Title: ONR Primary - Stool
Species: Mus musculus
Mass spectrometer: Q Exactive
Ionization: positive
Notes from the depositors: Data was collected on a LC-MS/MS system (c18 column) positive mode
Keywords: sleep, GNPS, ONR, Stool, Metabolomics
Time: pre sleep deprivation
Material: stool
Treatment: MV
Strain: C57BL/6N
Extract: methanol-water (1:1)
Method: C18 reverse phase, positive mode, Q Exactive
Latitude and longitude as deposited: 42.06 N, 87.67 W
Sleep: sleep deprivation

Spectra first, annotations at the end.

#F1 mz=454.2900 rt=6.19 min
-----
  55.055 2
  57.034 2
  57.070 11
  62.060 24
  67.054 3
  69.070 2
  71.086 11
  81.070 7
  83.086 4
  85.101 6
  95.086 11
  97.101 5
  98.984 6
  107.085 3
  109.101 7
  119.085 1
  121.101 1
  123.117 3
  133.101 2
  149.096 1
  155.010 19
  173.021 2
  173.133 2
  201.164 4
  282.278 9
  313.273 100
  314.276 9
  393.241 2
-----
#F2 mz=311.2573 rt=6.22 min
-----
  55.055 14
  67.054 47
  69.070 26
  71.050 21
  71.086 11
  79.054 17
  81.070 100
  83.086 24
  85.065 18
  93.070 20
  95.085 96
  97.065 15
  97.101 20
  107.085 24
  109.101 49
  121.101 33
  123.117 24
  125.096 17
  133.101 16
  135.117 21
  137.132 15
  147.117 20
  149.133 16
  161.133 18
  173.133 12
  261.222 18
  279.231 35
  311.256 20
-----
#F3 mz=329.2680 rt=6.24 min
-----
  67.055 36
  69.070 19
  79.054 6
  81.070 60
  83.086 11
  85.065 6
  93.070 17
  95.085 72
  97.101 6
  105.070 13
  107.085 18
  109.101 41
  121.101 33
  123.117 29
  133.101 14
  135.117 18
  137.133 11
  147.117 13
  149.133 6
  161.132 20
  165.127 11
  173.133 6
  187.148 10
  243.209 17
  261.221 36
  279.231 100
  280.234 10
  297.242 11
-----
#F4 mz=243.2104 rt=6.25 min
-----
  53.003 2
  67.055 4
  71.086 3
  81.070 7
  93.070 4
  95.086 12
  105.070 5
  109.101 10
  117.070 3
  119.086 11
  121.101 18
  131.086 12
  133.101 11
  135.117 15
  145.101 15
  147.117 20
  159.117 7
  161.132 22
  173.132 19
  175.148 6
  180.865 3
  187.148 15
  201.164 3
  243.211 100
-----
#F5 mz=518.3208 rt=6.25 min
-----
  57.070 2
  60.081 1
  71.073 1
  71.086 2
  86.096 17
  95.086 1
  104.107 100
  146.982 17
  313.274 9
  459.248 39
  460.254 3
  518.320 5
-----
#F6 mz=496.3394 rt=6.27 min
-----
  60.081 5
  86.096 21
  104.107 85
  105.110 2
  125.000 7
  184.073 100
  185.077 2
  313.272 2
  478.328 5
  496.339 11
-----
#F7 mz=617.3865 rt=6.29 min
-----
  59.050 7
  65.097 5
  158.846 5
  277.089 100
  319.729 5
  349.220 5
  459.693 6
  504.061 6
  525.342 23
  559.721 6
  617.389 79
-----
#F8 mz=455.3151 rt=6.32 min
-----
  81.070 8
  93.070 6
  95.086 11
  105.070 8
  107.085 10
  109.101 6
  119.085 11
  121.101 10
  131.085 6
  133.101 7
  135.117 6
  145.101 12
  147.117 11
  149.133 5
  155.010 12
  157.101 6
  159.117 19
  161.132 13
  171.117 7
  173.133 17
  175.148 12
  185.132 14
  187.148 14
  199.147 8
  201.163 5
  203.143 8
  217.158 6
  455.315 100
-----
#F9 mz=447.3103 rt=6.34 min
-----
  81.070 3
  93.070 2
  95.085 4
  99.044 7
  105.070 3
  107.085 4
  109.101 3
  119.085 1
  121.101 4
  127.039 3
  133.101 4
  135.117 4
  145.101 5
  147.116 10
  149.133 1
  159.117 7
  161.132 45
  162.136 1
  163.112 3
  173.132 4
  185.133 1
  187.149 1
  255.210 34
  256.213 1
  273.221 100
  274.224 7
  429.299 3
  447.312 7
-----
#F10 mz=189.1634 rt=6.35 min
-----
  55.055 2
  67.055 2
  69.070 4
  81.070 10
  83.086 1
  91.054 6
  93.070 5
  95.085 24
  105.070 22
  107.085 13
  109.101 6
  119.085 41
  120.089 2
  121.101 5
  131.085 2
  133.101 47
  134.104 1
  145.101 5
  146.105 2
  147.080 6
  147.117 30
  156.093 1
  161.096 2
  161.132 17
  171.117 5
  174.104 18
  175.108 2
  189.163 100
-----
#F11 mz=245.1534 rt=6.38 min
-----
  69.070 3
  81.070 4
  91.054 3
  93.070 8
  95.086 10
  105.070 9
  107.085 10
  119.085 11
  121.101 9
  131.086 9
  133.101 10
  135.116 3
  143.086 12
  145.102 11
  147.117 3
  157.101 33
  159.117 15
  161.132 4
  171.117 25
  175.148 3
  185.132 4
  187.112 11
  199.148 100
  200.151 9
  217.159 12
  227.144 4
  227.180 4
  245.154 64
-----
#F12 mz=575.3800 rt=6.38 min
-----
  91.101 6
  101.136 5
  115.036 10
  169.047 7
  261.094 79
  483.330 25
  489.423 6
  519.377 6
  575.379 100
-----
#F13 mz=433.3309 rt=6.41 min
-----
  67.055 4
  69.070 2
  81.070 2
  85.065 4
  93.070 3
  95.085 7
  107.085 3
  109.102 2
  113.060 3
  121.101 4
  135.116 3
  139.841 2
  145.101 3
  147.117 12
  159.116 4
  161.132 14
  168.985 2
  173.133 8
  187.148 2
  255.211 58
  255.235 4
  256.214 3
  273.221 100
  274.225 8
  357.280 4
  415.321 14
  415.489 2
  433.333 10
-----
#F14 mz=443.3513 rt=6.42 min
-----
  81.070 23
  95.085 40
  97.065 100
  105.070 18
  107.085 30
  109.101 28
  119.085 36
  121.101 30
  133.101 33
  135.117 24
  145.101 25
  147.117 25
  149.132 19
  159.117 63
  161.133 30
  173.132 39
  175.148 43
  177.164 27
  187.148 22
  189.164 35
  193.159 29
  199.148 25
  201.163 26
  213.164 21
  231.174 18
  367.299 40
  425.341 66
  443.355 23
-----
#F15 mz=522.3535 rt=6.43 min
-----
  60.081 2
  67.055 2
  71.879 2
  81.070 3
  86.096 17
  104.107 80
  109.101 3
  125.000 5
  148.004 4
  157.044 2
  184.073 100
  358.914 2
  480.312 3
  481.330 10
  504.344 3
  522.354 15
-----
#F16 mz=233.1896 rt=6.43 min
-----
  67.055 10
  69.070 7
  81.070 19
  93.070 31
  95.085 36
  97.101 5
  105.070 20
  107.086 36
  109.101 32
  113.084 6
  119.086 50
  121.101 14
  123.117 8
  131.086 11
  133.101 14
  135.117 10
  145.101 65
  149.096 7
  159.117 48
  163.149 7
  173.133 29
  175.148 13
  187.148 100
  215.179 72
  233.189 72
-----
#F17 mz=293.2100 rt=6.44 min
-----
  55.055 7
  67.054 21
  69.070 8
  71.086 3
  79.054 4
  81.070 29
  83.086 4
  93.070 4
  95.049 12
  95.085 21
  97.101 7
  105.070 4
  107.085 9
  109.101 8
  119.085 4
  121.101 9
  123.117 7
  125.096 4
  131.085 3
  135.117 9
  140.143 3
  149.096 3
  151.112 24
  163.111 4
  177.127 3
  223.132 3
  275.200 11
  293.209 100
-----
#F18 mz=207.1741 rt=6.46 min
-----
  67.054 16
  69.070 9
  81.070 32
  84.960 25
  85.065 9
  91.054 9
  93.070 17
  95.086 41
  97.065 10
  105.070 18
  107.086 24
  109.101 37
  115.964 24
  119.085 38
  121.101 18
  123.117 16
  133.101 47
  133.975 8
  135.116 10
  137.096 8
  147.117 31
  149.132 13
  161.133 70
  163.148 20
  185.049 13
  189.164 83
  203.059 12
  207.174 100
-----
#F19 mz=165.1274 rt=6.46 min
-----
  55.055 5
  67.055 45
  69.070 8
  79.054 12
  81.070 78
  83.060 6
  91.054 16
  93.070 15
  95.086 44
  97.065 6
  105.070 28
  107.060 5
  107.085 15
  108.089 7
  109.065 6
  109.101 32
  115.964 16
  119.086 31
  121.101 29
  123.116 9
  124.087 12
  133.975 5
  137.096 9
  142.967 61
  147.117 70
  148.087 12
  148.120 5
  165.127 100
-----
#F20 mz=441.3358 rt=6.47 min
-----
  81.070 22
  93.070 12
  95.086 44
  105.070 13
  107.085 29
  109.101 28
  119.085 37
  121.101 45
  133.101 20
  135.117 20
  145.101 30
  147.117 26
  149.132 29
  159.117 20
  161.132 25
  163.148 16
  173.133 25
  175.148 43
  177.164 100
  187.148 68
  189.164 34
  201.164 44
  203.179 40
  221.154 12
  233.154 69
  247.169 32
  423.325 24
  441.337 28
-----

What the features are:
F1 (454.2900): Fragments are those of a lysophosphatidylethanolamine. Mass fits LPE 16:0, C21H44NO7P, as [M+H]+.
Assigned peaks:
57.070 C4H9+
62.060 C2H8NO+
71.086 C5H11+
81.070 C6H9+
83.086 C6H11+
85.101 C6H13+
95.086 C7H11+
97.101 C7H13+
98.984 H4O4P+
109.101 C8H13+
155.010 C3H8O5P+
282.278 C18H36NO+
313.273 C19H37O3+
F2 (311.2573): Ion formula C19H35O3+; adduct and structure open. Likely class: Fatty Acyls.
Assigned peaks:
55.055 C4H7+
67.054 C5H7+
69.070 C5H9+
71.050 C4H7O+
71.086 C5H11+
79.054 C6H7+
81.070 C6H9+
83.086 C6H11+
85.065 C5H9O+
93.070 C7H9+
95.085 C7H11+
97.065 C6H9O+
97.101 C7H13+
107.085 C8H11+
109.101 C8H13+
121.101 C9H13+
123.117 C9H15+
125.096 C8H13O+
133.101 C10H13+
135.117 C10H15+
137.132 C10H17+
147.117 C11H15+
149.133 C11H17+
161.133 C12H17+
261.222 C18H29O+ (CH6O2 lost)
279.231 C18H31O2+ (CH4O lost)
311.256 C19H35O3+ precursor
F3 (329.2680): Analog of 8-hydroxy-8-(3-octyloxiran-2-yl)octanoic acid (CCCCCCCCC1OC1C(O)CCCCCCC(=O)O); mass difference +14.0157, +CH2. Ion C19H37O4+, neutral C19H36O4. The formula is firmer than the structure.
Assigned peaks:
79.054 C6H7+
81.070 C6H9+
83.086 C6H11+
93.070 C7H9+
95.085 C7H11+
97.101 C7H13+
105.070 C8H9+
107.085 C8H11+
109.101 C8H13+
121.101 C9H13+
123.117 C9H15+
133.101 C10H13+
135.117 C10H15+
137.133 C10H17+
147.117 C11H15+
149.133 C11H17+
161.132 C12H17+
173.133 C13H17+
261.221 C18H29O+ (CH8O3 lost)
279.231 C18H31O2+ (CH6O2 lost)
F4 (243.2104): Ion formula C18H27+; adduct and structure open.
Assigned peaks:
67.055 C5H7+
71.086 C5H11+
81.070 C6H9+
93.070 C7H9+
95.086 C7H11+
105.070 C8H9+
109.101 C8H13+
117.070 C9H9+
119.086 C9H11+
121.101 C9H13+
131.086 C10H11+
133.101 C10H13+
135.117 C10H15+
145.101 C11H13+ (C7H14 lost)
147.117 C11H15+ (C7H12 lost)
159.117 C12H15+ (C6H12 lost)
161.132 C12H17+ (C6H10 lost)
173.132 C13H17+ (C5H10 lost)
175.148 C13H19+ (C5H8 lost)
187.148 C14H19+ (C4H8 lost)
201.164 C15H21+ (C3H6 lost)
243.211 C18H27+ precursor
F5 (518.3208): [M+Na]+ of LPC 16:0, C24H50NO7P; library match, given at the level the spectrum supports. Class: lysophosphatidylcholine.
Assigned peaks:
57.070 C4H9+
60.081 C3H10N+
71.086 C5H11+
86.096 C5H12N+
95.086 C7H11+
104.107 C5H14NO+
146.982 C2H5NaO4P+
313.274 C19H37O3+
459.248 C21H41NaO7P+ (C3H9N lost)
518.320 C24H50NNaO7P+ precursor
F6 (496.3394): [M+H]+ of LPC 16:0, C24H50NO7P (rule-based lipid annotation).
Assigned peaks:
60.081 C3H10N+
86.096 C5H12N+
104.107 C5H14NO+
125.000 C2H6O4P+
184.073 C5H15NO4P+
478.328 C24H49NO6P+ (H2O lost)
496.339 C24H51NO7P+ precursor
F7 (617.3865): Unknown.
F8 (455.3151): Ion formula C29H43O4+; adduct and structure open.
Assigned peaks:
81.070 C6H9+
93.070 C7H9+
95.086 C7H11+
105.070 C8H9+
107.085 C8H11+
109.101 C8H13+
119.085 C9H11+
121.101 C9H13+
131.085 C10H11+
133.101 C10H13+
135.117 C10H15+
145.101 C11H13+
147.117 C11H15+
149.133 C11H17+
157.101 C12H13+
159.117 C12H15+
161.132 C12H17+
171.117 C13H15+
173.133 C13H17+
175.148 C13H19+
185.132 C14H17+
187.148 C14H19+
199.147 C15H19+
201.163 C15H21+
203.143 C14H19O+
217.158 C15H21O+
455.315 C29H43O4+ precursor
F9 (447.3103): Ion formula C27H43O5+; adduct and structure open.
Assigned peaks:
99.044 C5H7O2+
121.101 C9H13+
145.101 C11H13+
147.116 C11H15+
159.117 C12H15+
161.132 C12H17+
173.132 C13H17+
255.210 C19H27+
273.221 C19H29O+
447.312 C27H43O5+ precursor
F10 (189.1634): Ion formula C14H21+; adduct and structure open.
Assigned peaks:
55.055 C4H7+
67.055 C5H7+
69.070 C5H9+
81.070 C6H9+
91.054 C7H7+ (C7H14 lost)
93.070 C7H9+ (C7H12 lost)
95.085 C7H11+ (C7H10 lost)
105.070 C8H9+ (C6H12 lost)
107.085 C8H11+ (C6H10 lost)
109.101 C8H13+ (C6H8 lost)
119.085 C9H11+ (C5H10 lost)
121.101 C9H13+ (C5H8 lost)
131.085 C10H11+ (C4H10 lost)
133.101 C10H13+ (C4H8 lost)
145.101 C11H13+ (C3H8 lost)
147.117 C11H15+ (C3H6 lost)
161.132 C12H17+ (C2H4 lost)
189.163 C14H21+ precursor
F11 (245.1534): Ion formula C16H21O2+; adduct and structure open.
Assigned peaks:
81.070 C6H9+
93.070 C7H9+
95.086 C7H11+
105.070 C8H9+
107.085 C8H11+
119.085 C9H11+
121.101 C9H13+
131.086 C10H11+
133.101 C10H13+
143.086 C11H11+
145.102 C11H13+
157.101 C12H13+ (C4H8O2 lost)
159.117 C12H15+ (C4H6O2 lost)
161.132 C12H17+ (C4H4O2 lost)
171.117 C13H15+ (C3H6O2 lost)
185.132 C14H17+ (C2H4O2 lost)
187.112 C13H15O+ (C3H6O lost)
199.148 C15H19+ (CH2O2 lost)
217.159 C15H21O+ (CO lost)
245.154 C16H21O2+ precursor
F12 (575.3800): Unknown.
F13 (433.3309): Ion formula C27H45O4+; adduct and structure open.
Assigned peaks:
95.085 C7H11+
121.101 C9H13+
147.117 C11H15+
159.116 C12H15+
161.132 C12H17+
173.133 C13H17+
255.211 C19H27+
273.221 C19H29O+
415.321 C27H43O3+ (H2O lost)
433.333 C27H45O4+ precursor
F14 (443.3513): Level 3: related to the [M+H]+ ion of 22-Hydoxy-2-hopen-1-one, CC(C)(O)C1CCC2(C)C1CCC1(C)C2CCC2C3(C)C(=O)C=CC(C)(C)C3CCC21C, with +O -CH2 (+1.9793 Da). Likely C29H46O3, observed as [M+H]+. The formula is firmer than the structure.
Assigned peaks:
81.070 C6H9+
95.085 C7H11+
97.065 C6H9O+
105.070 C8H9+
107.085 C8H11+
109.101 C8H13+
119.085 C9H11+
121.101 C9H13+
133.101 C10H13+
135.117 C10H15+
145.101 C11H13+
147.117 C11H15+
149.132 C11H17+
159.117 C12H15+
161.133 C12H17+
173.132 C13H17+
175.148 C13H19+
177.164 C13H21+
187.148 C14H19+
189.164 C14H21+
193.159 C13H21O+
199.148 C15H19+
201.163 C15H21+
213.164 C16H21+
367.299 C26H39O+ (C3H8O2 lost)
425.341 C29H45O2+ (H2O lost)
443.355 C29H47O3+ precursor
F15 (522.3535): Level 3: LPC 18:1 | C26H52NO7P | [M+H]+.
Assigned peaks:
86.096 C5H12N+
104.107 C5H14NO+
125.000 C2H6O4P+
184.073 C5H15NO4P+
481.330 C24H50O7P+ (C2H3N lost)
522.354 C26H53NO7P+ precursor
F16 (233.1896): Ion formula C16H25O+; adduct and structure open.
Assigned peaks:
67.055 C5H7+
69.070 C5H9+
81.070 C6H9+
93.070 C7H9+
95.085 C7H11+
97.101 C7H13+
105.070 C8H9+
107.086 C8H11+
109.101 C8H13+
119.086 C9H11+
121.101 C9H13+
123.117 C9H15+
131.086 C10H11+
133.101 C10H13+
135.117 C10H15+ (C6H10O lost)
145.101 C11H13+ (C5H12O lost)
149.096 C10H13O+ (C6H12 lost)
159.117 C12H15+ (C4H10O lost)
173.133 C13H17+ (C3H8O lost)
175.148 C13H19+ (C3H6O lost)
187.148 C14H19+ (C2H6O lost)
215.179 C16H23+ (H2O lost)
233.189 C16H25O+ precursor
F17 (293.2100): No annotation.
F18 (207.1741): Ion formula C14H23O+; adduct and structure open.
Assigned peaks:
67.054 C5H7+
69.070 C5H9+
81.070 C6H9+
85.065 C5H9O+
91.054 C7H7+
93.070 C7H9+
95.086 C7H11+
97.065 C6H9O+
105.070 C8H9+
107.086 C8H11+
109.101 C8H13+ (C6H10O lost)
119.085 C9H11+ (C5H12O lost)
121.101 C9H13+ (C5H10O lost)
123.117 C9H15+ (C5H8O lost)
133.101 C10H13+ (C4H10O lost)
135.116 C10H15+ (C4H8O lost)
137.096 C9H13O+ (C5H10 lost)
147.117 C11H15+ (C3H8O lost)
149.132 C11H17+ (C3H6O lost)
161.133 C12H17+ (C2H6O lost)
163.148 C12H19+ (C2H4O lost)
189.164 C14H21+ (H2O lost)
207.174 C14H23O+ precursor
F19 (165.1274): Ion formula C11H17O+; adduct and structure open.
Assigned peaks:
55.055 C4H7+
67.055 C5H7+ (C6H10O lost)
69.070 C5H9+ (C6H8O lost)
79.054 C6H7+ (C5H10O lost)
81.070 C6H9+ (C5H8O lost)
91.054 C7H7+ (C4H10O lost)
93.070 C7H9+ (C4H8O lost)
95.086 C7H11+ (C4H6O lost)
97.065 C6H9O+ (C5H8 lost)
105.070 C8H9+ (C3H8O lost)
107.085 C8H11+ (C3H6O lost)
109.065 C7H9O+ (C4H8 lost)
109.101 C8H13+ (C3H4O lost)
119.086 C9H11+ (C2H6O lost)
121.101 C9H13+ (C2H4O lost)
123.116 C9H15+ (C2H2O lost)
137.096 C9H13O+ (C2H4 lost)
147.117 C11H15+ (H2O lost)
165.127 C11H17O+ precursor
F20 (441.3358): Level 3: related to the [M+H-2H2O]+ ion of Obeticholic acid, CCC1C(O)C2C3CCC(C(C)CCC(=O)O)C3(C)CCC2C2(C)CCC(O)CC12, with +C3H4O (+56.0262 Da). That gives C29H45O3+. The formula is firmer than the structure.
Assigned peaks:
81.070 C6H9+
93.070 C7H9+
95.086 C7H11+
105.070 C8H9+
107.085 C8H11+
109.101 C8H13+
119.085 C9H11+
121.101 C9H13+
133.101 C10H13+
135.117 C10H15+
145.101 C11H13+
147.117 C11H15+
149.132 C11H17+
159.117 C12H15+
161.132 C12H17+
163.148 C12H19+
173.133 C13H17+
175.148 C13H19+
177.164 C13H21+
187.148 C14H19+
189.164 C14H21+
201.164 C15H21+
203.179 C15H23+
221.154 C14H21O2+
233.154 C15H21O2+
247.169 C16H23O2+
441.337 C29H45O3+ precursor
